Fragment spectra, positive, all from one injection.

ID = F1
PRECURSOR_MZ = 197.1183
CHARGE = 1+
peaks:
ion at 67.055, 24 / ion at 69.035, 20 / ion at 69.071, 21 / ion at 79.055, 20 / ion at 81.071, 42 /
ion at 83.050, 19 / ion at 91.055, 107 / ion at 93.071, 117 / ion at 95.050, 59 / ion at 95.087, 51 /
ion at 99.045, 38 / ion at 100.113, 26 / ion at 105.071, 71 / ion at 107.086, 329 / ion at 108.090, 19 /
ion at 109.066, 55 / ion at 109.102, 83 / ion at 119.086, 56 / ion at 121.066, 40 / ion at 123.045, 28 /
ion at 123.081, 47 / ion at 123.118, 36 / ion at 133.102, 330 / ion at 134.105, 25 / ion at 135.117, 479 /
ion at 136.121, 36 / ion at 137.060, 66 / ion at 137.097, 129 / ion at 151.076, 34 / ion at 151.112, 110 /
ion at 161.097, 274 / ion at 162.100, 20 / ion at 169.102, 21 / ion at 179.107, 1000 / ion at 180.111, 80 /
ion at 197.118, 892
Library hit: Loliolide; C11H16O3; [M+H]+; CC1(C)CC(O)CC2(C)OC(=O)C=C12. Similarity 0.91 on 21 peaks. It comes off at 382 s.
Assigned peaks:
197.118 precursor
179.107 C11H15O2+ (H2O lost)
161.097 C11H13O+ (2 H2O lost)
151.112 C10H15O+ (CH2O2 lost)
151.076 C9H11O2+ (C2H6O lost)
137.097 C9H13O+ (C2H4O2 lost)
137.060 C8H9O2+ (C3H8O lost)
135.117 C10H15+ (CH2O3 lost)
123.118 C9H15+ (C2H2O3 lost)
123.045 C7H7O2+ (C4H10O lost)
121.066 C8H9O+ (C3H8O2 lost)
119.086 C9H11+ (C2H6O3 lost)
109.102 C8H13+ (C3H4O3 lost)
109.066 C7H9O+ (C4H8O2 lost)
107.086 C8H11+ (C3H6O3 lost)
105.071 C8H9+ (C3H8O3 lost)
99.045 C5H7O2+ (C6H10O lost)
95.087 C7H11+
95.050 C6H7O+
93.071 C7H9+
91.055 C7H7+
83.050 C5H7O+
81.071 C6H9+
79.055 C6H7+

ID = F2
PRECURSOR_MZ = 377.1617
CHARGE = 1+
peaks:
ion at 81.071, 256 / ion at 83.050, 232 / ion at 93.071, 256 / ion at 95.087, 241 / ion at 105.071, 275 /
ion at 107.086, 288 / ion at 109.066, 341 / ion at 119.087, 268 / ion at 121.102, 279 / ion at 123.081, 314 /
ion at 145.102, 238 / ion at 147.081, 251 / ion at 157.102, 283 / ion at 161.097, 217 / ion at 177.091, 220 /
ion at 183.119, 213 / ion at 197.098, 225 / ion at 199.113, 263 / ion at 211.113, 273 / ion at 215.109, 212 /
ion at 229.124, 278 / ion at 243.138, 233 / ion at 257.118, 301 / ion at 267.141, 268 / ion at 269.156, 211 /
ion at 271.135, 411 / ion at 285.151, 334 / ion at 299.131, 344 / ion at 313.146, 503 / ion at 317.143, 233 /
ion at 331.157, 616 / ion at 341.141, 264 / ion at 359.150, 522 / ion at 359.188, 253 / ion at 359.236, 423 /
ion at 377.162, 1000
Composition C20H25O7+; not identified further. Confidence 1.00. It comes off at 384 s.
Assigned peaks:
377.162 precursor
359.150 C20H23O6+ (H2O lost)
341.141 C20H21O5+ (2 H2O lost)
331.157 C19H23O5+ (CH2O2 lost)
313.146 C19H21O4+ (CH2O2 + H2O lost)
299.131 C18H19O4+ (C2H6O3 lost)
285.151 C18H21O3+ (C2H4O4 lost)
271.135 C17H19O3+
269.156 C18H21O2+
267.141 C18H19O2+
257.118 C16H17O3+
243.138 C16H19O2+
229.124 C15H17O2+
215.109 C14H15O2+
211.113 C15H15O+
199.113 C14H15O+
197.098 C14H13O+
183.119 C14H15+
177.091 C11H13O2+
161.097 C11H13O+
157.102 C12H13+
147.081 C10H11O+
145.102 C11H13+
119.087 C9H11+
109.066 C7H9O+
107.086 C8H11+
105.071 C8H9+
95.087 C7H11+
93.071 C7H9+
83.050 C5H7O+
81.071 C6H9+

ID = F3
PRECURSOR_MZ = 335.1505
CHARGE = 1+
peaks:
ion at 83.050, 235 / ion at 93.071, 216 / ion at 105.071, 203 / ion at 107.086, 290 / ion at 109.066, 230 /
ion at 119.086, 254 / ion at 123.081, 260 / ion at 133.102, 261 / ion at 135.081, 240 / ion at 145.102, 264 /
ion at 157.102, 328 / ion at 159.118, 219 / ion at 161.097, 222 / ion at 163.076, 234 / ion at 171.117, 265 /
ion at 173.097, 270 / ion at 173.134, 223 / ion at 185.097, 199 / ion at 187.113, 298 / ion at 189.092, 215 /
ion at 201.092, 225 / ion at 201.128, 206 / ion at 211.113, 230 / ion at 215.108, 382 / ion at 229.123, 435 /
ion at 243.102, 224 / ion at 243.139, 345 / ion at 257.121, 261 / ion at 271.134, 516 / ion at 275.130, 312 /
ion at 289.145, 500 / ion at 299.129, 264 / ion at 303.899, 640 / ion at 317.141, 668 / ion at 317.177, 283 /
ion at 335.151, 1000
Composition C18H23O6+; not identified further. Confidence 0.95. It comes off at 385 s.
Assigned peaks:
335.151 precursor
317.141 C18H21O5+ (H2O lost)
299.129 C18H19O4+ (2 H2O lost)
289.145 C17H21O4+ (CH2O2 lost)
275.130 C16H19O4+ (C2H4O2 lost)
271.134 C17H19O3+ (CH2O2 + H2O lost)
243.139 C16H19O2+ (C2H4O4 lost)
229.123 C15H17O2+
215.108 C14H15O2+
211.113 C15H15O+
201.128 C14H17O+
201.092 C13H13O2+
189.092 C12H13O2+
187.113 C13H15O+
185.097 C13H13O+
173.134 C13H17+
173.097 C12H13O+
171.117 C13H15+
163.076 C10H11O2+
161.097 C11H13O+
159.118 C12H15+
157.102 C12H13+
145.102 C11H13+
119.086 C9H11+
109.066 C7H9O+
107.086 C8H11+
105.071 C8H9+
93.071 C7H9+
83.050 C5H7O+

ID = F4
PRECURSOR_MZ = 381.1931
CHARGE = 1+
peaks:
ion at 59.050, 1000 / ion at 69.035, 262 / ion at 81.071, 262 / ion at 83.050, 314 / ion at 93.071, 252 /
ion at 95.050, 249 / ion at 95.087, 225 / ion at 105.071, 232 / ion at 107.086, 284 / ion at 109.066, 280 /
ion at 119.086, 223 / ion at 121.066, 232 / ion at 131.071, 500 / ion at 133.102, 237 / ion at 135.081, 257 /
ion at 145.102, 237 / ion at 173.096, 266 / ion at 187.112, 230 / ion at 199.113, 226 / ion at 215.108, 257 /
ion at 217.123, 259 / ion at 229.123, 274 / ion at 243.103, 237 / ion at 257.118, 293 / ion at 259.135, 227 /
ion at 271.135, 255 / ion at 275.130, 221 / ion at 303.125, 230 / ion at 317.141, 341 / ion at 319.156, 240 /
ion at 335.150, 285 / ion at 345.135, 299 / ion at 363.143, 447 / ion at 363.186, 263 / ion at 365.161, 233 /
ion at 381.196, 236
C20H29O7+; most likely C20H28O7 as [M+H]+. No structure assigned. Confidence 0.95. It comes off at 387 s.
Assigned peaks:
381.196 precursor
365.161 C19H25O7+ (CH4 lost)
335.150 C18H23O6+ (C2H6O lost)
319.156 C18H23O5+ (C2H6O2 lost)
317.141 C18H21O5+ (C2H8O2 lost)
303.125 C17H19O5+ (C3H10O2 lost)
275.130 C16H19O4+
271.135 C17H19O3+
259.135 C16H19O3+
229.123 C15H17O2+
217.123 C14H17O2+
215.108 C14H15O2+
199.113 C14H15O+
187.112 C13H15O+
173.096 C12H13O+
145.102 C11H13+
131.071 C6H11O3+
121.066 C8H9O+
119.086 C9H11+
109.066 C7H9O+
107.086 C8H11+
105.071 C8H9+
95.087 C7H11+
95.050 C6H7O+
93.071 C7H9+
83.050 C5H7O+
81.071 C6H9+
69.035 C4H5O+
59.050 C3H7O+

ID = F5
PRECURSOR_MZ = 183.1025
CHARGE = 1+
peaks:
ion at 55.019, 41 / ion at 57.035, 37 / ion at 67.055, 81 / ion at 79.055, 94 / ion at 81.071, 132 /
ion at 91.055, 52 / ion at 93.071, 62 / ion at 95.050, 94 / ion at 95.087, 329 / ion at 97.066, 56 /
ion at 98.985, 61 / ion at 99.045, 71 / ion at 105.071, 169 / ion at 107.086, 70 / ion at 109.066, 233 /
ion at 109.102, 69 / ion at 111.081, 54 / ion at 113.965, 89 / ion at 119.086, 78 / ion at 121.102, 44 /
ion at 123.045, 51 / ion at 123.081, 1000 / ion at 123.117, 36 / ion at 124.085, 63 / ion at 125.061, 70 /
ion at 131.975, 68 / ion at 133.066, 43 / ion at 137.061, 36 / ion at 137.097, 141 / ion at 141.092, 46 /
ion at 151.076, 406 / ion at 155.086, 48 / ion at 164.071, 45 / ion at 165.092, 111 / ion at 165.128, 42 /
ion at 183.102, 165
Composition C10H15O3+; not identified further. Confidence 0.98. It comes off at 388 s.
Assigned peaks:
183.102 precursor
165.092 C10H13O2+ (H2O lost)
151.076 C9H11O2+ (CH4O lost)
141.092 C8H13O2+ (C2H2O lost)
137.097 C9H13O+ (CH2O2 lost)
133.066 C9H9O+ (CH6O2 lost)
125.061 C7H9O2+ (C3H6O lost)
123.045 C7H7O2+ (C3H8O lost)
119.086 C9H11+ (CH2O2 + H2O lost)
111.081 C7H11O+ (C3H4O2 lost)
109.102 C8H13+ (C2H2O3 lost)
109.066 C7H9O+ (C3H6O2 lost)
107.086 C8H11+ (C2H4O3 lost)
105.071 C8H9+ (C2H6O3 lost)
99.045 C5H7O2+ (C5H8O lost)
97.066 C6H9O+ (C4H6O2 lost)
95.087 C7H11+ (C3H4O3 lost)
95.050 C6H7O+ (C4H8O2 lost)
93.071 C7H9+ (C3H6O3 lost)
91.055 C7H7+ (C3H8O3 lost)
81.071 C6H9+
79.055 C6H7+
67.055 C5H7+
55.019 C3H3O+

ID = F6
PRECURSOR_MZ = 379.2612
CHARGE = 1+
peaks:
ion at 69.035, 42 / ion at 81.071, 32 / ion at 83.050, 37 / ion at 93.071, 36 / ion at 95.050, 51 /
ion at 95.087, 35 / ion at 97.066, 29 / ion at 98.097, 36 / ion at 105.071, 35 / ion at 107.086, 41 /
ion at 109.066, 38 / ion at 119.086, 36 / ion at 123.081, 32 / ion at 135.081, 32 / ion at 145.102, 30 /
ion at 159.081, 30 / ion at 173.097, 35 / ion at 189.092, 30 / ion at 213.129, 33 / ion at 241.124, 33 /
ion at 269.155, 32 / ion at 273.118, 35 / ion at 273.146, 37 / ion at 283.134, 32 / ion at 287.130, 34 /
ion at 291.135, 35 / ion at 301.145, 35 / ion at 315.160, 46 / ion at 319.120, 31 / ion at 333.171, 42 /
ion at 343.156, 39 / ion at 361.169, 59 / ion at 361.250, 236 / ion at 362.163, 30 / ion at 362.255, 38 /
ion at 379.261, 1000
Ion formula probably C21H35N2O4+. Confidence 0.81. It comes off at 388 s.
Assigned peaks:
379.261 precursor
361.250 C21H33N2O3+ (H2O lost)
269.155 C18H21O2+
189.092 C12H13O2+
173.097 C12H13O+
159.081 C11H11O+
145.102 C11H13+
119.086 C9H11+
109.066 C7H9O+
107.086 C8H11+
105.071 C8H9+
98.097 C6H12N+
97.066 C6H9O+
95.087 C7H11+
95.050 C6H7O+
93.071 C7H9+
83.050 C5H7O+
81.071 C6H9+
69.035 C4H5O+

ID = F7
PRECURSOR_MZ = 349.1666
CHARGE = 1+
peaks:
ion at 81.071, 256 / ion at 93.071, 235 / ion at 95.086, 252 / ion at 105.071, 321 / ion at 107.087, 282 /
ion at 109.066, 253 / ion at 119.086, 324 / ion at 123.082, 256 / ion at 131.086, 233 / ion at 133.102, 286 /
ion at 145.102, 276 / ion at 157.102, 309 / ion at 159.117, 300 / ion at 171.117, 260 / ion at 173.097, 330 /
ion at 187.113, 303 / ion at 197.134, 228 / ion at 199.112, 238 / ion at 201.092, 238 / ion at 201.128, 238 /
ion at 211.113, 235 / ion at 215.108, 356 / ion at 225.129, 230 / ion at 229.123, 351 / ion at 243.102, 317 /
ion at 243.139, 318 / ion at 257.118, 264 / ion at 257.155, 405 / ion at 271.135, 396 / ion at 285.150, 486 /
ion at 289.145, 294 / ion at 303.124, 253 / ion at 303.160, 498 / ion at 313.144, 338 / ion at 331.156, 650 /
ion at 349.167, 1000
C19H25O6+; most likely C19H24O6 as [M+H]+. No structure assigned. Confidence 0.84. It comes off at 389 s.
Assigned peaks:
349.167 precursor
331.156 C19H23O5+ (H2O lost)
313.144 C19H21O4+ (2 H2O lost)
303.160 C18H23O4+ (CH2O2 lost)
303.124 C17H19O5+ (C2H6O lost)
289.145 C17H21O4+ (C2H4O2 lost)
285.150 C18H21O3+ (CH2O2 + H2O lost)
271.135 C17H19O3+ (C2H6O3 lost)
257.155 C17H21O2+ (C2H4O4 lost)
257.118 C16H17O3+ (C3H8O3 lost)
243.139 C16H19O2+
243.102 C15H15O3+
229.123 C15H17O2+
225.129 C16H17O+
215.108 C14H15O2+
211.113 C15H15O+
201.128 C14H17O+
201.092 C13H13O2+
199.112 C14H15O+
197.134 C15H17+
187.113 C13H15O+
173.097 C12H13O+
171.117 C13H15+
159.117 C12H15+
157.102 C12H13+
145.102 C11H13+
131.086 C10H11+
119.086 C9H11+
109.066 C7H9O+
107.087 C8H11+
105.071 C8H9+
95.086 C7H11+
93.071 C7H9+
81.071 C6H9+

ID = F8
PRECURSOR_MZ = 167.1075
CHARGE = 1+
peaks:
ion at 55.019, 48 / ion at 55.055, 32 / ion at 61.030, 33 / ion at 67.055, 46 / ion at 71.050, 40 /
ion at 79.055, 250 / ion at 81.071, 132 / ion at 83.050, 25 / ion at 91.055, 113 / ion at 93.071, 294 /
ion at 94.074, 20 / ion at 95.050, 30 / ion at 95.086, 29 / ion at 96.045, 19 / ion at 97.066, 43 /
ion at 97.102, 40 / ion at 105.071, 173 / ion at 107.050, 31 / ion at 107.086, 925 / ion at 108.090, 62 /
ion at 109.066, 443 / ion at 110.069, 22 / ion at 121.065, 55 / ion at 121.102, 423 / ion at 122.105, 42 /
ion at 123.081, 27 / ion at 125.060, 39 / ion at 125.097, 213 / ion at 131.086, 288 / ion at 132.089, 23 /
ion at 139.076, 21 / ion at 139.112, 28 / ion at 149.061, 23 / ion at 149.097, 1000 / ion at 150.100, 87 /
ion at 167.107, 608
Composition C10H15O2+; not identified further. Confidence 1.00. It comes off at 393 s.
Assigned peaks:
167.107 precursor
149.097 C10H13O+ (H2O lost)
131.086 C10H11+ (2 H2O lost)
125.097 C8H13O+ (C2H2O lost)
121.065 C8H9O+ (C2H6O lost)
109.066 C7H9O+ (C3H6O lost)
107.086 C8H11+ (C2H4O2 lost)
105.071 C8H9+ (C2H6O2 lost)
97.102 C7H13+ (C3H2O2 lost)
97.066 C6H9O+ (C4H6O lost)
93.071 C7H9+ (C3H6O2 lost)
91.055 C7H7+ (C3H8O2 lost)
81.071 C6H9+ (C4H6O2 lost)
79.055 C6H7+ (C4H8O2 lost)
67.055 C5H7+
55.019 C3H3O+

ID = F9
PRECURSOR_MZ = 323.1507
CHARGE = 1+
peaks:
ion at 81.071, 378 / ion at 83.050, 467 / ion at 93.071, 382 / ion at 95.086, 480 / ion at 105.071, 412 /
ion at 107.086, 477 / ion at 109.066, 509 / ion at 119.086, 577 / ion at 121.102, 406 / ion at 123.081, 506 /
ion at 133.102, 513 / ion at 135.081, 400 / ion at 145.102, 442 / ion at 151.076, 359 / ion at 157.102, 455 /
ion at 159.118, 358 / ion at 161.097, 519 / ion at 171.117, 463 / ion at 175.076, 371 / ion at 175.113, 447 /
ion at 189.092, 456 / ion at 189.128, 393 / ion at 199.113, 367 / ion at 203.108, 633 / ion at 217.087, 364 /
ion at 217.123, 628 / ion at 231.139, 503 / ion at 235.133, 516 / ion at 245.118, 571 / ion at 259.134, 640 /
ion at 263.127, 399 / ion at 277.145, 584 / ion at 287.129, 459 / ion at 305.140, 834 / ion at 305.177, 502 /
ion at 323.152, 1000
C17H23O6+; most likely C17H22O6 as [M+H]+. No structure assigned. Confidence 0.93. It comes off at 394 s.
Assigned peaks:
323.152 precursor
305.140 C17H21O5+ (H2O lost)
287.129 C17H19O4+ (2 H2O lost)
277.145 C16H21O4+ (CH2O2 lost)
259.134 C16H19O3+ (CH2O2 + H2O lost)
245.118 C15H17O3+ (C2H6O3 lost)
231.139 C15H19O2+ (C2H4O4 lost)
217.123 C14H17O2+
217.087 C13H13O3+
203.108 C13H15O2+
199.113 C14H15O+
189.128 C13H17O+
189.092 C12H13O2+
175.113 C12H15O+
175.076 C11H11O2+
171.117 C13H15+
161.097 C11H13O+
159.118 C12H15+
157.102 C12H13+
151.076 C9H11O2+
145.102 C11H13+
119.086 C9H11+
109.066 C7H9O+
107.086 C8H11+
105.071 C8H9+
95.086 C7H11+
93.071 C7H9+
83.050 C5H7O+
81.071 C6H9+

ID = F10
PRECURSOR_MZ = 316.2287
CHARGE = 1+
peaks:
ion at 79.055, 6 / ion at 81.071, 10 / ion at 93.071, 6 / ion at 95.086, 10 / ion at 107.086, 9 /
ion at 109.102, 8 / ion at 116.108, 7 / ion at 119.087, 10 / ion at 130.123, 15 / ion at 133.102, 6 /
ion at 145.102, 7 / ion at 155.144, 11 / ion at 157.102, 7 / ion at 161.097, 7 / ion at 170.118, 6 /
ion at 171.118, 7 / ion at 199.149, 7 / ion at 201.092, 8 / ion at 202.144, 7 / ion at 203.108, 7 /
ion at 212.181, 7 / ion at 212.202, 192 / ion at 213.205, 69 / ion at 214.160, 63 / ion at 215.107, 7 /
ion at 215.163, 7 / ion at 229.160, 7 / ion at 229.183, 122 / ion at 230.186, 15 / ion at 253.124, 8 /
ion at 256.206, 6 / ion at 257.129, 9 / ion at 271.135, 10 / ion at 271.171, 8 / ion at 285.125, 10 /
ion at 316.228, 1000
Composition C20H30NO2+; not identified further. Confidence 0.99. It comes off at 395 s.
Assigned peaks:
316.228 precursor
271.171 C18H23O2+ (C2H7N lost)
229.183 C16H23N+•
214.160 C15H20N+
212.202 C13H26NO+
201.092 C13H13O2+
155.144 C10H19O+
130.123 C7H16NO+
119.087 C9H11+
109.102 C8H13+
107.086 C8H11+
95.086 C7H11+
81.071 C6H9+

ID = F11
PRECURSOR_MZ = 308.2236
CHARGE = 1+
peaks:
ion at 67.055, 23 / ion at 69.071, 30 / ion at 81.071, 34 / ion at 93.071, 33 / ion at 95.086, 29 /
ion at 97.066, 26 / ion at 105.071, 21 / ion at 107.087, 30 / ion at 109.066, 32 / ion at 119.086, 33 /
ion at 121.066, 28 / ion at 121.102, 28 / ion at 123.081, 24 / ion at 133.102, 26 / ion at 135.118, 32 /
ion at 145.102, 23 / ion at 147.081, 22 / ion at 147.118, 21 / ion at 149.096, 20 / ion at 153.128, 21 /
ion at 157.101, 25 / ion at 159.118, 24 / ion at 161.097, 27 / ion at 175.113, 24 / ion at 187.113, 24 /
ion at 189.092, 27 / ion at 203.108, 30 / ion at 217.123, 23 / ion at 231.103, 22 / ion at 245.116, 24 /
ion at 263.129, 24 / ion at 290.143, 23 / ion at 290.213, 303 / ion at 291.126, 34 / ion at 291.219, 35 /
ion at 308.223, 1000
Composition C18H30NO3+; not identified further. Confidence 0.98. It comes off at 395 s.
Assigned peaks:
308.223 precursor
290.213 C18H28NO2+ (H2O lost)
175.113 C12H15O+
161.097 C11H13O+
159.118 C12H15+
157.101 C12H13+
153.128 C10H17O+
149.096 C10H13O+
147.118 C11H15+
147.081 C10H11O+
145.102 C11H13+
135.118 C10H15+
121.066 C8H9O+
119.086 C9H11+
109.066 C7H9O+
107.087 C8H11+
105.071 C8H9+
97.066 C6H9O+
95.086 C7H11+
93.071 C7H9+
81.071 C6H9+
69.071 C5H9+
67.055 C5H7+

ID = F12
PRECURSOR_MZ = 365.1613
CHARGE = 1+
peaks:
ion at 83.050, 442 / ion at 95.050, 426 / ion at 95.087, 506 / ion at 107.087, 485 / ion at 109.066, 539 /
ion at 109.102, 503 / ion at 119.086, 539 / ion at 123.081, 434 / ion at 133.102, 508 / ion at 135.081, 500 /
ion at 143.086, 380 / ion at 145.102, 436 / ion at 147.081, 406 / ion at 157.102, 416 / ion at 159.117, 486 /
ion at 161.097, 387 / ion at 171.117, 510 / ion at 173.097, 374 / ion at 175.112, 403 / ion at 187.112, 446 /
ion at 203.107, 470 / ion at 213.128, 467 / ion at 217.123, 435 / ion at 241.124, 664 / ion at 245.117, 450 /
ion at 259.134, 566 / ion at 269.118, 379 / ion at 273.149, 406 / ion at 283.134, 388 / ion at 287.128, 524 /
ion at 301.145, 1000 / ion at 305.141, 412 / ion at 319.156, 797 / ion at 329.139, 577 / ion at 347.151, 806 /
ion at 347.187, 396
C19H25O7+; most likely C19H24O7 as [M+H]+. No structure assigned. Confidence 0.86. It comes off at 396 s.
Assigned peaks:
347.151 C19H23O6+ (H2O lost)
329.139 C19H21O5+ (2 H2O lost)
319.156 C18H23O5+ (CH2O2 lost)
305.141 C17H21O5+ (C2H4O2 lost)
301.145 C18H21O4+ (CH2O2 + H2O lost)
287.128 C17H19O4+ (C2H6O3 lost)
283.134 C18H19O3+ (CH6O4 lost)
273.149 C17H21O3+ (C2H4O4 lost)
269.118 C17H17O3+ (C2H8O4 lost)
259.134 C16H19O3+
241.124 C16H17O2+
217.123 C14H17O2+
213.128 C15H17O+
203.107 C13H15O2+
187.112 C13H15O+
175.112 C12H15O+
173.097 C12H13O+
171.117 C13H15+
161.097 C11H13O+
159.117 C12H15+
157.102 C12H13+
147.081 C10H11O+
145.102 C11H13+
143.086 C11H11+
119.086 C9H11+
109.102 C8H13+
109.066 C7H9O+
107.087 C8H11+
95.087 C7H11+
95.050 C6H7O+
83.050 C5H7O+

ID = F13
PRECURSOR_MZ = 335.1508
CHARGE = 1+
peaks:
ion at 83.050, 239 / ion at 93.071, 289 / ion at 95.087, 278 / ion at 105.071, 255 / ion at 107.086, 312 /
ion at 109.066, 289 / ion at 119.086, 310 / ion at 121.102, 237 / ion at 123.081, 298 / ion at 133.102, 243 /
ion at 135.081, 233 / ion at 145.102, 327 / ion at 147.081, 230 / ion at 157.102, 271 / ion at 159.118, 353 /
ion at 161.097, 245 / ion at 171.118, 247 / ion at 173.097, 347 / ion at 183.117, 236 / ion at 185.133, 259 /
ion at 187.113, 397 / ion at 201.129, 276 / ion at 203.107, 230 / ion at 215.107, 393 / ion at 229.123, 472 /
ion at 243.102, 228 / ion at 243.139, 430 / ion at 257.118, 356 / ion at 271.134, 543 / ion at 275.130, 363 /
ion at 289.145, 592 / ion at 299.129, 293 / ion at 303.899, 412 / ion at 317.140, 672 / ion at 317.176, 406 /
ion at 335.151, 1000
Composition C18H23O6+; not identified further. Confidence 0.99. It comes off at 396 s.
Assigned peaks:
335.151 precursor
317.140 C18H21O5+ (H2O lost)
299.129 C18H19O4+ (2 H2O lost)
289.145 C17H21O4+ (CH2O2 lost)
275.130 C16H19O4+ (C2H4O2 lost)
271.134 C17H19O3+ (CH2O2 + H2O lost)
257.118 C16H17O3+ (C2H6O3 lost)
243.139 C16H19O2+ (C2H4O4 lost)
229.123 C15H17O2+
215.107 C14H15O2+
203.107 C13H15O2+
201.129 C14H17O+
187.113 C13H15O+
185.133 C14H17+
183.117 C14H15+
173.097 C12H13O+
171.118 C13H15+
161.097 C11H13O+
159.118 C12H15+
157.102 C12H13+
147.081 C10H11O+
145.102 C11H13+
119.086 C9H11+
109.066 C7H9O+
107.086 C8H11+
105.071 C8H9+
95.087 C7H11+
93.071 C7H9+
83.050 C5H7O+

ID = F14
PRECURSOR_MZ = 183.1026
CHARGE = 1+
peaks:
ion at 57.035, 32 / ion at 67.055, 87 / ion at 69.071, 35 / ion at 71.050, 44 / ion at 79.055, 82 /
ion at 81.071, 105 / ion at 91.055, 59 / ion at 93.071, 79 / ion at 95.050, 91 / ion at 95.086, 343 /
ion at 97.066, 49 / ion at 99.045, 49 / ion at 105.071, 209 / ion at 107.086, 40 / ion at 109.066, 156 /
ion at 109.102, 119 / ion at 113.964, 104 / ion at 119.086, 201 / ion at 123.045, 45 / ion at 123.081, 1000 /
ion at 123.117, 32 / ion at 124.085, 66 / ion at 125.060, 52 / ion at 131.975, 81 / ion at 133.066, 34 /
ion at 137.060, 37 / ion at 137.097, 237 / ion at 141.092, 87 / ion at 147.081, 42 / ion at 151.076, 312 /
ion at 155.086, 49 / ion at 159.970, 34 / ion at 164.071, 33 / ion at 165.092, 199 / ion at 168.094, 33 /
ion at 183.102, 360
Composition C10H15O3+; not identified further. Confidence 0.98. It comes off at 399 s.
Assigned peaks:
183.102 precursor
165.092 C10H13O2+ (H2O lost)
151.076 C9H11O2+ (CH4O lost)
147.081 C10H11O+ (2 H2O lost)
141.092 C8H13O2+ (C2H2O lost)
137.097 C9H13O+ (CH2O2 lost)
125.060 C7H9O2+ (C3H6O lost)
123.045 C7H7O2+ (C3H8O lost)
119.086 C9H11+ (CH2O2 + H2O lost)
109.102 C8H13+ (C2H2O3 lost)
109.066 C7H9O+ (C3H6O2 lost)
107.086 C8H11+ (C2H4O3 lost)
105.071 C8H9+ (C2H6O3 lost)
99.045 C5H7O2+ (C5H8O lost)
97.066 C6H9O+ (C4H6O2 lost)
95.086 C7H11+ (C3H4O3 lost)
95.050 C6H7O+ (C4H8O2 lost)
93.071 C7H9+ (C3H6O3 lost)
91.055 C7H7+ (C3H8O3 lost)
81.071 C6H9+
79.055 C6H7+
71.050 C4H7O+
67.055 C5H7+

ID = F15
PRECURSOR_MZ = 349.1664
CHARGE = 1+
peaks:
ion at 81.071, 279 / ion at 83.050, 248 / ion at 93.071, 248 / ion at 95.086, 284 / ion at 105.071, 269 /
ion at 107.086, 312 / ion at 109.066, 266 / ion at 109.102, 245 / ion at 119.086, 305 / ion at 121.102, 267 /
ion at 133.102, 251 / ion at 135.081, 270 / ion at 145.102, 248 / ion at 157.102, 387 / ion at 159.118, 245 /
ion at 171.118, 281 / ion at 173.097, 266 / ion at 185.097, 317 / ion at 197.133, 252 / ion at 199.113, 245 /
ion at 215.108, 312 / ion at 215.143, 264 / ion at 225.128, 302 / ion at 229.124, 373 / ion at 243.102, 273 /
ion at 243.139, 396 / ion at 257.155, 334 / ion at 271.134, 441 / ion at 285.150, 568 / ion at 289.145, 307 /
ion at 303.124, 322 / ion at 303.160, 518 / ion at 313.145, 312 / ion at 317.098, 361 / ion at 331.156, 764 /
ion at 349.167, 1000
C19H25O6+; most likely C19H24O6 as [M+H]+. No structure assigned. Confidence 0.75. It comes off at 400 s.
Assigned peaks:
349.167 precursor
331.156 C19H23O5+ (H2O lost)
313.145 C19H21O4+ (2 H2O lost)
303.160 C18H23O4+ (CH2O2 lost)
303.124 C17H19O5+ (C2H6O lost)
289.145 C17H21O4+ (C2H4O2 lost)
285.150 C18H21O3+ (CH2O2 + H2O lost)
271.134 C17H19O3+ (C2H6O3 lost)
257.155 C17H21O2+ (C2H4O4 lost)
243.139 C16H19O2+
243.102 C15H15O3+
229.124 C15H17O2+
225.128 C16H17O+
215.108 C14H15O2+
199.113 C14H15O+
197.133 C15H17+
185.097 C13H13O+
173.097 C12H13O+
171.118 C13H15+
159.118 C12H15+
157.102 C12H13+
145.102 C11H13+
119.086 C9H11+
109.102 C8H13+
109.066 C7H9O+
107.086 C8H11+
105.071 C8H9+
95.086 C7H11+
93.071 C7H9+
83.050 C5H7O+
81.071 C6H9+

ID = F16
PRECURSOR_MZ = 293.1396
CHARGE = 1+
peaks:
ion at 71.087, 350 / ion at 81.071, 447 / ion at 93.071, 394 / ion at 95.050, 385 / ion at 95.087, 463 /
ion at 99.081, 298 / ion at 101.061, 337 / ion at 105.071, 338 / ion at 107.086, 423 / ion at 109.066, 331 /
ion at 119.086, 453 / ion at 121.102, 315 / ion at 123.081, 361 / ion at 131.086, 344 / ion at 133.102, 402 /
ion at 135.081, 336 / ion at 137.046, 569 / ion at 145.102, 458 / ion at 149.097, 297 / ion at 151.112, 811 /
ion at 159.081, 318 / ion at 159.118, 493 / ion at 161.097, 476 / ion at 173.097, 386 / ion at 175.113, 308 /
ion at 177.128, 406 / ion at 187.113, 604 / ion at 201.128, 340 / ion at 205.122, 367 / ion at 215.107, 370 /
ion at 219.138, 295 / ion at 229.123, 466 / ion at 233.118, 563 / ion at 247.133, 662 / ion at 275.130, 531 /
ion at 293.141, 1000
Composition C16H21O5+; not identified further. Confidence 1.00. It comes off at 401 s.
Assigned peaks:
293.141 precursor
275.130 C16H19O4+ (H2O lost)
247.133 C15H19O3+ (CH2O2 lost)
233.118 C14H17O3+ (C2H4O2 lost)
229.123 C15H17O2+ (CH2O2 + H2O lost)
219.138 C14H19O2+ (C2H2O3 lost)
215.107 C14H15O2+ (C2H6O3 lost)
205.122 C13H17O2+ (C3H4O3 lost)
201.128 C14H17O+ (C2H4O4 lost)
187.113 C13H15O+
177.128 C12H17O+
175.113 C12H15O+
173.097 C12H13O+
161.097 C11H13O+
159.118 C12H15+
159.081 C11H11O+
151.112 C10H15O+
149.097 C10H13O+
145.102 C11H13+
131.086 C10H11+
119.086 C9H11+
109.066 C7H9O+
107.086 C8H11+
105.071 C8H9+
101.061 C5H9O2+
99.081 C6H11O+
95.087 C7H11+
95.050 C6H7O+
93.071 C7H9+
81.071 C6H9+
71.087 C5H11+

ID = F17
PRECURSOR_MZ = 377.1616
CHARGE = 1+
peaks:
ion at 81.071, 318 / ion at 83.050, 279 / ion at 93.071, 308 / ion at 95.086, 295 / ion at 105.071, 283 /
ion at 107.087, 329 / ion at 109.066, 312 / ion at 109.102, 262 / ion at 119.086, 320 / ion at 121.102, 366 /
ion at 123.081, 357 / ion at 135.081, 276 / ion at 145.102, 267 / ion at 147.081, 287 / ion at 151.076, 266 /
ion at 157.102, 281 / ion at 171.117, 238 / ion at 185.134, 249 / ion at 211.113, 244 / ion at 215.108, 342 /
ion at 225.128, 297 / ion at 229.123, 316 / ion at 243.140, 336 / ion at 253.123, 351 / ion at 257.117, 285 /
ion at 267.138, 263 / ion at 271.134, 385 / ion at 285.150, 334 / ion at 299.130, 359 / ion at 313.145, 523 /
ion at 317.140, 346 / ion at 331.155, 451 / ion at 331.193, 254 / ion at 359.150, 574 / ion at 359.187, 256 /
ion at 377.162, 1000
C20H25O7+; most likely C20H24O7 as [M+H]+. No structure assigned. Confidence 0.83. It comes off at 405 s.
Structure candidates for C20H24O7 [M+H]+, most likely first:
Shinjudilactone, CC1=CC(=O)C(O)C2(C)C1CC1OC(=O)CC3C(C)C4(O)C(=O)OCC13C42 12%
CC1C(=O)OC2CC34C5CC(C(C)(C)C)C36CC(=O)OC6OC4(C(=O)O5)C21 5%
none of these 83%
Assigned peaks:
377.162 precursor
359.150 C20H23O6+ (H2O lost)
331.155 C19H23O5+ (CH2O2 lost)
317.140 C18H21O5+ (C2H4O2 lost)
313.145 C19H21O4+ (CH2O2 + H2O lost)
299.130 C18H19O4+ (C2H6O3 lost)
285.150 C18H21O3+ (C2H4O4 lost)
271.134 C17H19O3+
267.138 C18H19O2+
253.123 C17H17O2+
243.140 C16H19O2+
229.123 C15H17O2+
225.128 C16H17O+
215.108 C14H15O2+
211.113 C15H15O+
185.134 C14H17+
171.117 C13H15+
157.102 C12H13+
151.076 C9H11O2+
147.081 C10H11O+
145.102 C11H13+
119.086 C9H11+
109.102 C8H13+
109.066 C7H9O+
107.087 C8H11+
105.071 C8H9+
95.086 C7H11+
93.071 C7H9+
83.050 C5H7O+
81.071 C6H9+

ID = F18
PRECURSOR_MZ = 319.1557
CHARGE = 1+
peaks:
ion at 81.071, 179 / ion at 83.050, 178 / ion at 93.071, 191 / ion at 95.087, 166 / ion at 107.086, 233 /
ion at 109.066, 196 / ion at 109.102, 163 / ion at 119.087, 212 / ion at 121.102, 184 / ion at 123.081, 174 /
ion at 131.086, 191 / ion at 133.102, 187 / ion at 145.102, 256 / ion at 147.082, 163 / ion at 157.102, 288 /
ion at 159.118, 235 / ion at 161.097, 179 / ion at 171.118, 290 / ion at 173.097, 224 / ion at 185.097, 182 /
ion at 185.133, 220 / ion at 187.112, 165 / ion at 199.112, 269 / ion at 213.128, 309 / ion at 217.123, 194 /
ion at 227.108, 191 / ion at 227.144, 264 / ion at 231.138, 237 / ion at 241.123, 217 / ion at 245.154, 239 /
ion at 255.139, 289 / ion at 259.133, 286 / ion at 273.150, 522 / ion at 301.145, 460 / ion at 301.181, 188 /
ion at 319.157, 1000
The ion is best explained as C18H23O5+. It comes off at 405 s.
Assigned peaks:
319.157 precursor
301.145 C18H21O4+ (H2O lost)
273.150 C17H21O3+ (CH2O2 lost)
259.133 C16H19O3+ (C2H4O2 lost)
255.139 C17H19O2+ (CH2O2 + H2O lost)
245.154 C16H21O2+ (C2H2O3 lost)
241.123 C16H17O2+ (C2H6O3 lost)
231.138 C15H19O2+ (C3H4O3 lost)
227.144 C16H19O+ (C2H4O4 lost)
227.108 C15H15O2+ (C3H8O3 lost)
217.123 C14H17O2+
213.128 C15H17O+
199.112 C14H15O+
187.112 C13H15O+
185.133 C14H17+
185.097 C13H13O+
173.097 C12H13O+
171.118 C13H15+
161.097 C11H13O+
159.118 C12H15+
157.102 C12H13+
147.082 C10H11O+
145.102 C11H13+
131.086 C10H11+
119.087 C9H11+
109.102 C8H13+
109.066 C7H9O+
107.086 C8H11+
95.087 C7H11+
93.071 C7H9+
83.050 C5H7O+
81.071 C6H9+

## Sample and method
Listed for the study as a whole: Synechococcus, environmental samples
Instrument: Q Exactive
Method: Pos mode, MS2
Title: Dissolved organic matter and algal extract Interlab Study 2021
